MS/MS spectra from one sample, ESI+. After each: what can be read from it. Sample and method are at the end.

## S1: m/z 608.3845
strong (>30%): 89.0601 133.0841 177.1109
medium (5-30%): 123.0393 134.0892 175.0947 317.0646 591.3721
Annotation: HO-PEG13-OH, OCCOCCOCCOCCOCCOCCOCCOCCOCCOCCOCCOCCOCCO; C26H54O14, [M+NH4]+. No standard was run. Class: Organooxygen compounds. Retention 3.9 min.
Assigned peaks: 89.0601 = C4H9O2+; 133.0841 = C6H13O3+; 175.0947 = C8H15O4+; 177.1109 = C8H17O4+
Possible structures for C26H54O14 [M+NH4]+ (probability): HO-PEG13-OH, OCCOCCOCCOCCOCCOCCOCCOCCOCCOCCOCCOCCOCCO: 0.92; something else: 0.08

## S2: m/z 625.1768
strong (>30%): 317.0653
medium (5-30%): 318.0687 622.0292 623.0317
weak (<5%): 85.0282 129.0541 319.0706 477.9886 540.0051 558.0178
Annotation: [M+H]+ of isorhamnetin-3-O-rutinoside (C28H32O16); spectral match. COc1cc(-c2oc3cc(O)cc(O)c3c(=O)c2OC2OC(COC3OC(C)C(O)C(O)C3O)C(O)C(O)C2O)ccc1O The spectrum does not separate it from Isorhamnetin 3-O-neohesperidoside (COc1cc(-c2oc3cc(O)cc(O)c3c(=O)c2OC2OC(CO)C(O)C(O)C2OC2OC(C)C(O)C(O)C2O)ccc1O). Belongs to Phenylpropanoids and polyketides > Flavonoids. Retention 4.0 min.
Assigned peaks: 85.0282 = C4H5O2+; 129.0541 = C6H9O3+; 317.0653 = C16H13O7+

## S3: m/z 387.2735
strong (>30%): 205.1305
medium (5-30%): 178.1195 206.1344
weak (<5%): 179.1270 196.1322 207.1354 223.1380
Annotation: The ion is C20H36N4NaO2+. Retention 4.1 min.
Assigned peaks: 178.1195 = C9H17NNaO+; 205.1305 = C10H18N2NaO+

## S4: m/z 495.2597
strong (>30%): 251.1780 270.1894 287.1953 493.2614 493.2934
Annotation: No annotation. Retention 4.4 min.

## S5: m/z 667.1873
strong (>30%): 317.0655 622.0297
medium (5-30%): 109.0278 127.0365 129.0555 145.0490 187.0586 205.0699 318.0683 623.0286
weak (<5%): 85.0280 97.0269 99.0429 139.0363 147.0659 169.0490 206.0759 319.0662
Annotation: Ion C30H35O17+, likely [M+H]+ of C30H34O17; structure open. Class: Flavonoids. Retention 4.4 min.
Assigned peaks: 85.0280 = C4H5O2+; 97.0269 = C5H5O2+; 109.0278 = C6H5O2+; 129.0555 = C6H9O3+; 145.0490 = C6H9O4+; 169.0490 = C8H9O4+; 187.0586 = C8H11O5+; 205.0699 = C8H13O6+; 317.0655 = C16H13O7+; 319.0662 = C12H15O10+

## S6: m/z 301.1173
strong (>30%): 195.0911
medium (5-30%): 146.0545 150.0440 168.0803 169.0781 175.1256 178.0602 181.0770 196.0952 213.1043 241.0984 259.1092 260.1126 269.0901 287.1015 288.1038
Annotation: Ion C16H17N2O4+, likely [M+H]+ of C16H16N2O4; structure open. Class: Carboxylic acids and derivatives. Retention 4.5 min.
Assigned peaks: 168.0803 = C12H10N+; 195.0911 = C13H11N2+; 241.0984 = C14H13N2O2+ (loss of C2H4O2); 269.0901 = C15H13N2O3+ (loss of CH4O); 287.1015 = C15H15N2O4+ (loss of CH2)
Possible structures for C16H16N2O4 [M+H]+ (probability): COC(=O)c1ccc(NC(Cc2ccccc2)C(=O)O)cn1 (in silico): 0.22; something else: 0.78

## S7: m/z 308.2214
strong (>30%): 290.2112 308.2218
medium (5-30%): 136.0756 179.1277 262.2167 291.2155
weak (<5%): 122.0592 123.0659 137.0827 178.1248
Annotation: Ion C18H30NO3+, likely [M+H]+ of C18H29NO3; structure open. Class: Pyridines and derivatives. Retention 4.7 min.
Assigned peaks: 122.0592 = C7H8NO+; 136.0756 = C8H10NO+; 262.2167 = C17H28NO+ (loss of CH2O2); 290.2112 = C18H28NO2+ (loss of H2O); 308.2218 = precursor

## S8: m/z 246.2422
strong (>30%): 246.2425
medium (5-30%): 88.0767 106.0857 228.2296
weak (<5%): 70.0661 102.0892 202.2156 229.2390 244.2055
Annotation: The ion is C14H32NO2+. Retention 5.0 min.
Assigned peaks: 202.2156 = C12H28NO+ (loss of C2H4O); 228.2296 = C14H30NO+ (loss of H2O); 246.2425 = precursor

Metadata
Source given for the study: food metagenome
Mass spectrometer: maXis
Preparation in this study: Ethanol extraction of food samples; C18 reversed-phase UHPLC on a Bruker maXis Impact, positive-mode LC-MS/MS.
Method: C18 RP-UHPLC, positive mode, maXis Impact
Extract: ethanol
Food group: Almond_butter
Material: Honey almond butter
Study: GFOP - Food - Plate15 grain
Repository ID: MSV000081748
